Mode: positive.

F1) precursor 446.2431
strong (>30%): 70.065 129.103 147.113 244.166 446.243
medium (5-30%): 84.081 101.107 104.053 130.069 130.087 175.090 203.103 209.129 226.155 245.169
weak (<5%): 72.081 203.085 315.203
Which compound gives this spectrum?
C19H36N5O5S+; most likely C19H35N5O5S as [M+H]+. No structure assigned. Class: Polypeptides. Estimated probability 0.99. Observed at 36 s.
Ranked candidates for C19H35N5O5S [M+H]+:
  23% CSCCC(N)C(=O)NC(C)C(=O)N1CCCC1C(=O)NC(CCCCN)C(=O)O (in silico)
  77% not listed

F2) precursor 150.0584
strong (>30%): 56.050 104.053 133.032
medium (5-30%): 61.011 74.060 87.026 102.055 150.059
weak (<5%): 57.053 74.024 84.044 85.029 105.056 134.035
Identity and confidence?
Methionine, C5H11NO2S, [M+H]+, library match (level 2). SMILES CSCCC(N)C(=O)O. Compound class: Organic acids and derivatives / Carboxylic acids and derivatives. Observed at 36 s.

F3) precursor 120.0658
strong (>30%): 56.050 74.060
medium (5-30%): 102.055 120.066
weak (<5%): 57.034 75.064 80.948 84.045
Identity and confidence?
C4H10NO3+; most likely C4H9NO3 as [M+H]+. No structure assigned. Class: Carboxylic acids and derivatives. Estimated probability 1.00. Observed at 28 s.
Ranked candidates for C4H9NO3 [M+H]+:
  16% threonine, CC(O)C(N)C(=O)O
  84% not listed

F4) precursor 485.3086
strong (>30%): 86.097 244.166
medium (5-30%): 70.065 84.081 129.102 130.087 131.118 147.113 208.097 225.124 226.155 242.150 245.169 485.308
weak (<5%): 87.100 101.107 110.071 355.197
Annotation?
The ion is C22H41N6O6+. Class: Polypeptides. Estimated probability 1.00. Observed at 38 s.

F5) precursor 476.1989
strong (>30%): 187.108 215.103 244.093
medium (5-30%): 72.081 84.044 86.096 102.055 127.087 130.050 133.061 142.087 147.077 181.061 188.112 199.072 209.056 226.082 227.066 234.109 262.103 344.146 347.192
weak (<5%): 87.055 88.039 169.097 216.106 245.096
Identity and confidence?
C18H30N5O10+; most likely C18H29N5O10 as [M+H]+. No structure assigned. Class: Polypeptides. Estimated probability 0.98. Observed at 39 s.
Ranked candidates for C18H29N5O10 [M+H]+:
  20% CC(C)C(NC(=O)C(N)CC(=O)O)C(=O)NC(CCC(=O)O)C(=O)NC(CC(N)=O)C(=O)O (in silico)
  80% not listed

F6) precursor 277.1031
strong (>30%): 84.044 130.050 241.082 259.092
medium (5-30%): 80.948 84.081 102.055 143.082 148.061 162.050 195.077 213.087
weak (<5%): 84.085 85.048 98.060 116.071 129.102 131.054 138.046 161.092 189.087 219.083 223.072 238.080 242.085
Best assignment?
C10H17N2O7+; most likely C10H16N2O7 as [M+H]+. No structure assigned. Class: Carboxylic acids and derivatives. Estimated probability 0.90. Observed at 31 s.
Ranked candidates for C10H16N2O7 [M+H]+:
  19% Glu-glu, NC(CCC(=O)O)C(=O)NC(CCC(=O)O)C(=O)O
  4% .gamma.-Glutamyl-L-glutamic Acid, NC(CCC(=O)NC(CCC(=O)O)C(=O)O)C(=O)O
  77% not listed

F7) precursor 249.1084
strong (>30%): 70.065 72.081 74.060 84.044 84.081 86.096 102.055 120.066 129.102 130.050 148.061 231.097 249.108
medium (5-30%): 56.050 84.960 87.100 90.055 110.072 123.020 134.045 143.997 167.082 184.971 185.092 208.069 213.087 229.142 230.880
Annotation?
C9H17N2O6+; most likely C9H16N2O6 as [M+H]+. No structure assigned. Class: Carboxylic acids and derivatives. Estimated probability 0.99. Observed at 35 s.

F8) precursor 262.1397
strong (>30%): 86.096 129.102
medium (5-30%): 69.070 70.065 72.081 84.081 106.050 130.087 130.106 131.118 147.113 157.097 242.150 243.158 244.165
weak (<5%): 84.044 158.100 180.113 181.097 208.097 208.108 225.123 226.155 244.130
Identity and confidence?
C10H20N3O5+; most likely C10H19N3O5 as [M+H]+. No structure assigned. Estimated probability 0.99. Observed at 35 s.

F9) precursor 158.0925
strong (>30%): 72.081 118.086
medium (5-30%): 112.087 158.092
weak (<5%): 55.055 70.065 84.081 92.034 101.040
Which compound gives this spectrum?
The ion is C6H12N3O2+. Estimated probability 1.00. Observed at 39 s.

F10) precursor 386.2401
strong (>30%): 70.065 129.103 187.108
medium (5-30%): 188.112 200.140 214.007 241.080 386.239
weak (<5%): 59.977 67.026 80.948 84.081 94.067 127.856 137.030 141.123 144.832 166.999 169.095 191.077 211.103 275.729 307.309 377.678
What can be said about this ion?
C17H32N5O5+; most likely C17H31N5O5 as [M+H]+. No structure assigned. Class: Polypeptides. Estimated probability 0.95. Observed at 30 s.
Ranked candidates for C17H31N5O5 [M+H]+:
  14% CC(NC(=O)C1CCCN1C(=O)C(C)NC(=O)C(N)CCCCN)C(=O)O (in silico)
  3% CC(N)C(=O)NC(CCCCN)C(=O)N1CCCC1C(=O)NC(C)C(=O)O (in silico)
  83% not listed

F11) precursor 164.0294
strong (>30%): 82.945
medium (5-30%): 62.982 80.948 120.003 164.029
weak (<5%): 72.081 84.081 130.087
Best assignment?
No confident match or formula. Observed at 29 s.

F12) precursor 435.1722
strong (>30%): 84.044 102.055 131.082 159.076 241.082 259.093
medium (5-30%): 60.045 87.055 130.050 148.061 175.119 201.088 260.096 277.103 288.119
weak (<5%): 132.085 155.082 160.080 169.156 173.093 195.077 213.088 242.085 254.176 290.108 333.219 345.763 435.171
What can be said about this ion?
C16H27N4O10+; most likely C16H26N4O10 as [M+H]+. No structure assigned. Class: Polypeptides. Estimated probability 0.99. Observed at 34 s.
Ranked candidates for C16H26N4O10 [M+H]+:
  13% CC(NC(=O)C(N)CO)C(=O)NC(CCC(=O)O)C(=O)NC(CCC(=O)O)C(=O)O (in silico)
  87% not listed

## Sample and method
Source: Staphylococcus aureus
Acquired on: Q Exactive
Preparation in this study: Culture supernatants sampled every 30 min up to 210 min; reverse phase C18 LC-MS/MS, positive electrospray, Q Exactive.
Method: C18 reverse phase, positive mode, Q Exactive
Time: 090 min
Material: culture supernatant
Medium: cation-adjusted Mueller-Hinton broth
Dataset: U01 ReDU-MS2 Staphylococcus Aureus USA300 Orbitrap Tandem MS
Keywords: RPMI, CA-MHB, Exo-metabolomics
MassIVE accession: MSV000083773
